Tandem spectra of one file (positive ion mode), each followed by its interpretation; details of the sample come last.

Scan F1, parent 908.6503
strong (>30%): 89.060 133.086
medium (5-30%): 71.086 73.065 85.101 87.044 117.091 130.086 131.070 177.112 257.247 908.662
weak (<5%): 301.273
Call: Ion C44H94NO17+, likely [M+NH4]+ of C44H90O17; structure open. Class: Organooxygen compounds. Retention 429 s.
Candidates for C44H90O17 [M+NH4]+, with the chance of each: 0.30 CCCCCCCCCCCCOCCOCCOCCOCCOCCOCCOCCOCCOCCOCCOCCOCCOCCOCCOCCOCCO; 0.70 none of these
Peak formulas, by exact mass: 71.086 C5H11+; 73.065 C4H9O+; 85.101 C6H13+; 87.044 C4H7O2+; 89.060 C4H9O2+; 117.091 C6H13O2+; 131.070 C6H11O3+; 133.086 C6H13O3+; 177.112 C8H17O4+; 257.247 C16H33O2+; 301.273 C18H37O3+; 908.662 C44H94NO17+ precursor

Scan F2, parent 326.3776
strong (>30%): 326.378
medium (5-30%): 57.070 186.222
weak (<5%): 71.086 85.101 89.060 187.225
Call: Didecyl-dimethylammonium, CCCCCCCCCC[N+](C)(C)CCCCCCCCCC or a close isomer (C22H48N, [M]+). Class: Organonitrogen compounds. Retention 427 s.
Candidates for C22H48N [M]+, with the chance of each: 0.93 Didecyl-dimethylammonium, CCCCCCCCCC[N+](C)(C)CCCCCCCCCC; 0.07 none of these
Peak formulas, by exact mass: 57.070 C4H9+; 71.086 C5H11+; 85.101 C6H13+; 186.222 C12H28N+; 326.378 C22H48N+ precursor

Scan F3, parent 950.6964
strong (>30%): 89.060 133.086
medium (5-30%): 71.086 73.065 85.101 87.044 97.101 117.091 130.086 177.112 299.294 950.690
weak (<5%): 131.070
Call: Ion C47H100NO17+, likely [M+NH4]+ of C47H96O17; structure open. Retention 490 s.
Candidates for C47H96O17 [M+NH4]+, with the chance of each: 0.29 CCCCCCCCCCCCCCCOCCOCCOCCOCCOCCOCCOCCOCCOCCOCCOCCOCCOCCOCCOCCOCCO; 0.71 none of these
Peak formulas, by exact mass: 71.086 C5H11+; 73.065 C4H9O+; 85.101 C6H13+; 87.044 C4H7O2+; 89.060 C4H9O2+; 97.101 C7H13+; 117.091 C6H13O2+; 131.070 C6H11O3+; 133.086 C6H13O3+; 177.112 C8H17O4+; 299.294 C19H39O2+; 950.690 C47H100NO17+ precursor

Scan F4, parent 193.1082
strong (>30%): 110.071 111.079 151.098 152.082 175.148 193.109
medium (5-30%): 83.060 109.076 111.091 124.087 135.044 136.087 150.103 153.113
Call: Best ion formula, uncertain: C9H13N4O+. Retention 588 s.
Peak formulas, by exact mass: 83.060 C4H7N2+; 109.076 C6H9N2+ (C3H4N2O lost); 110.071 C5H8N3+ (C4H5NO lost); 111.091 C6H11N2+ (C3H2N2O lost); 124.087 C6H10N3+ (C3H3NO lost); 136.087 C7H10N3+ (C2H3NO lost); 150.103 C8H12N3+ (HNCO lost); 151.098 C7H11N4+ (C2H2O lost); 152.082 C7H10N3O+ (C2H3N lost); 193.109 C9H13N4O+ precursor

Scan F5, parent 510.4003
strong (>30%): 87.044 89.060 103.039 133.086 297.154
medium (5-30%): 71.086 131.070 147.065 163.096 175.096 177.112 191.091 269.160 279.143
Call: Ion C26H56NO8+, likely [M+NH4]+ of C26H52O8; structure open. Retention 476 s.
Candidates for C26H52O8 [M+NH4]+, with the chance of each: 0.13 CCCCCCCCCCCCCCOCCOCCOCCOCCOCCOCC(=O)O; 0.87 none of these
Peak formulas, by exact mass: 71.086 C5H11+; 87.044 C4H7O2+; 89.060 C4H9O2+; 103.039 C4H7O3+; 131.070 C6H11O3+; 133.086 C6H13O3+; 147.065 C6H11O4+; 163.096 C7H15O4+; 175.096 C8H15O4+; 177.112 C8H17O4+; 191.091 C8H15O5+; 269.160 C11H25O7+; 279.143 C12H23O7+; 297.154 C12H25O8+

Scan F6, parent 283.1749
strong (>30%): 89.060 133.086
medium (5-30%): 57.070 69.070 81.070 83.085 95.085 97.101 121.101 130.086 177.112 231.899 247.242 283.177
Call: Composition C12H27O7+; not identified further. Possibly formed in the source. Retention 480 s.
Peak formulas, by exact mass: 57.070 C4H9+; 69.070 C5H9+; 81.070 C6H9+; 83.085 C6H11+; 89.060 C4H9O2+; 95.085 C7H11+; 97.101 C7H13+; 121.101 C9H13+; 133.086 C6H13O3+; 177.112 C8H17O4+; 283.177 C12H27O7+ precursor

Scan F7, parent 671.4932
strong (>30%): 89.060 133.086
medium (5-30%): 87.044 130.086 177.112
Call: Ion C34H71O12+, likely [M+H]+ of C34H70O12; structure open. Class: Organooxygen compounds. Retention 427 s.
Candidates for C34H70O12 [M+H]+, with the chance of each: 0.52 CCCCCCCCCCCCOCCOCCOCCOCCOCCOCCOCCOCCOCCOCCOCCO; 0.48 none of these
Peak formulas, by exact mass: 87.044 C4H7O2+; 89.060 C4H9O2+; 133.086 C6H13O3+; 177.112 C8H17O4+

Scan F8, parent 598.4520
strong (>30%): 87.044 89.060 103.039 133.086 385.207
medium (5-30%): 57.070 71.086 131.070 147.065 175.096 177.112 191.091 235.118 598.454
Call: Ion C30H64NO10+, likely [M+NH4]+ of C30H60O10; structure open. Retention 473 s.
Peak formulas, by exact mass: 57.070 C4H9+; 71.086 C5H11+; 87.044 C4H7O2+; 89.060 C4H9O2+; 103.039 C4H7O3+; 131.070 C6H11O3+; 133.086 C6H13O3+; 147.065 C6H11O4+; 175.096 C8H15O4+; 177.112 C8H17O4+; 191.091 C8H15O5+; 235.118 C10H19O6+; 385.207 C16H33O10+; 598.454 C30H64NO10+ precursor

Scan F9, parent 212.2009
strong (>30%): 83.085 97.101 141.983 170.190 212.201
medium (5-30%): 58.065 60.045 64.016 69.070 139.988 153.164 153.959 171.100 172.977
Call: Composition C13H26NO+; not identified further. Retention 725 s.
Candidates for C13H25NO [M+H]+, with the chance of each: 0.17 N-Ethyl-4-menthane-3-carboxamide, CCNC(=O)C1CC(C)CCC1C(C)C; 0.83 none of these
Peak formulas, by exact mass: 58.065 C3H8N+; 60.045 C2H6NO+; 69.070 C5H9+; 83.085 C6H11+; 97.101 C7H13+; 153.164 C11H21+ (C2H5NO lost); 170.190 C11H24N+ (C2H2O lost); 212.201 C13H26NO+ precursor

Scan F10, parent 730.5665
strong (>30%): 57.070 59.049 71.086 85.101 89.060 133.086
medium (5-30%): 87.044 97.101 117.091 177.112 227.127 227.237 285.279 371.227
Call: Ion C37H80NO12+, likely [M+NH4]+ of C37H76O12; structure open. Retention 493 s.
Candidates for C37H76O12 [M+NH4]+, with the chance of each: 0.12 CCCCCCCCCCCCOCC(C)OCC(C)OCC(C)OCCOCCOCCOCCOCCOCCOCCOCCO (in silico); 0.06 CCCCCCCCCCCCCCCOCCOCCOCCOCCOCCOCCOCCOCCOCCOCCOCCO; 0.82 none of these
Peak formulas, by exact mass: 57.070 C4H9+; 59.049 C3H7O+; 71.086 C5H11+; 85.101 C6H13+; 87.044 C4H7O2+; 89.060 C4H9O2+; 97.101 C7H13+; 117.091 C6H13O2+; 133.086 C6H13O3+; 177.112 C8H17O4+; 227.127 C12H19O4+; 227.237 C15H31O+; 285.279 C18H37O2+; 371.227 C16H35O9+

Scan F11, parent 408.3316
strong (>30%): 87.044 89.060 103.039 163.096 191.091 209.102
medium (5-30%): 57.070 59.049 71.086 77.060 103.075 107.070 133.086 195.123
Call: Ion C21H46NO6+, likely [M+NH4]+ of C21H42O6; structure open. Class: Carboxylic acids and derivatives. Retention 456 s.
Candidates for C21H42O6 [M+NH4]+, with the chance of each: 0.30 2-[2-[2-(2-tridecoxyethoxy)ethoxy]ethoxy]acetic acid, CCCCCCCCCCCCCOCCOCCOCCOCC(=O)O; 0.70 none of these
Peak formulas, by exact mass: 57.070 C4H9+; 59.049 C3H7O+; 71.086 C5H11+; 77.060 C3H9O2+; 87.044 C4H7O2+; 103.039 C4H7O3+; 103.075 C5H11O2+; 107.070 C4H11O3+; 163.096 C7H15O4+; 191.091 C8H15O5+; 195.123 C8H19O5+; 209.102 C8H17O6+

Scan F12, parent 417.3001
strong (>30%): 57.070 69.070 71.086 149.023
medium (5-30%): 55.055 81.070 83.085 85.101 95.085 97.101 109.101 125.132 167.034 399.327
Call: Best ion formula, uncertain: C26H41O4+. Retention 495 s.
Peak formulas, by exact mass: 55.055 C4H7+; 57.070 C4H9+; 69.070 C5H9+; 71.086 C5H11+; 81.070 C6H9+; 83.085 C6H11+; 85.101 C6H13+; 95.085 C7H11+; 97.101 C7H13+; 109.101 C8H13+; 125.132 C9H17+; 149.023 C8H5O3+; 167.034 C8H7O4+

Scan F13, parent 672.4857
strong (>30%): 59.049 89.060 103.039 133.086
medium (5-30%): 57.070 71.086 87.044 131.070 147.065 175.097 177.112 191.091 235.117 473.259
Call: Ion C33H70NO12+, likely [M+NH4]+ of C33H66O12; structure open. Retention 451 s.
Peak formulas, by exact mass: 57.070 C4H9+; 59.049 C3H7O+; 71.086 C5H11+; 87.044 C4H7O2+; 89.060 C4H9O2+; 103.039 C4H7O3+; 131.070 C6H11O3+; 133.086 C6H13O3+; 147.065 C6H11O4+; 175.097 C8H15O4+; 177.112 C8H17O4+; 191.091 C8H15O5+; 235.117 C10H19O6+; 473.259 C20H41O12+

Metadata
Source given for the study: built environment
Mass spectrometer: Q Exactive
Material: linoleum surface swab
Method: C18 positive ESI Q Exactive Plus
Surface location: floor_Office
Setting: research building
Extract: 50% ethanol
Data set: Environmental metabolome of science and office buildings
